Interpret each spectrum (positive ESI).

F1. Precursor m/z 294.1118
(58.0743,6); (78.0419,5); (103.0537,55) <C8H7+>; (109.1021,4); (117.0695,5) <C9H9+>; (119.0847,5); (136.1066,7); (206.0963,29) <C15H12N+>
(234.0904,43) <C16H12NO+>; (252.8148,4); (276.1003,100) <C18H14NO2+>; (294.1111,17) <precursor>
Annotation: Tentative: oxaprozin (C18H15NO3, [M+H]+), O=C(O)CCc1nc(-c2ccccc2)c(-c2ccccc2)o1, or a close isomer. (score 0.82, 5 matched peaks).

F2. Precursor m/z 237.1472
(55.0189,54) <C3H3O+>; (57.0691,37) <C4H9+>; (67.0532,71) <C5H7+>; (79.0540,31) <C6H7+>; (81.0699,34) <C6H9+>; (83.0508,55); (85.0627,34); (91.0517,35)
(95.0856,100) <C7H11+>; (99.0439,35) <C5H7O2+>; (107.0847,88) <C8H11+>; (129.0644,42); (135.0814,64) <C9H11O+>; (151.9551,49)
Annotation: The ion is C14H21O3+. Confidence 0.97.

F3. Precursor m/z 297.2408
(43.0555,23); (67.0547,55) <C5H7+>; (71.0124,25) <C3H3O2+>; (81.0704,100) <C6H9+>; (83.0830,26); (93.0706,44) <C7H9+>; (95.0853,93) <C7H11+>; (99.0799,22) <C6H11O+>
(107.0860,29) <C8H11+>; (109.1006,33) <C8H13+>; (119.0868,19); (138.0655,19); (144.9904,27); (279.0627,21)
Annotation: The ion is C18H33O3+. Confidence 0.99.

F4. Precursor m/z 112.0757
(41.0392,100) <C3H5+>; (55.9339,4); (56.0138,14) <C2H2NO+>; (66.9815,4); (69.0707,14) <C5H9+>; (70.0282,9) <C3H4NO+>; (70.9419,6); (71.9297,16)
(81.9377,19)
Annotation: The ion is C6H10NO+. Confidence 0.95.

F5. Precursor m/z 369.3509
(81.0691,85) <C6H9+>; (95.0859,65) <C7H11+>; (97.0646,33); (109.1010,77) <C8H13+>; (111.1137,40); (121.1010,37) <C9H13+>; (133.0999,45) <C10H13+>; (147.1156,38) <C11H15+>
(161.1318,50) <C12H17+>; (165.1576,27); (219.2070,35); (233.1103,26); (259.2367,40); (369.3494,100) <precursor>
Annotation: The ion is C27H45+. Confidence 0.97.

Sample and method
Organism or sample type: Homo sapiens
Acquired on: 6545 Q-TOF LC/MS
Project: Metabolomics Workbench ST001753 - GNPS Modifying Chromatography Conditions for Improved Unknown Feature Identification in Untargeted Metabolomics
Tags: GNPS
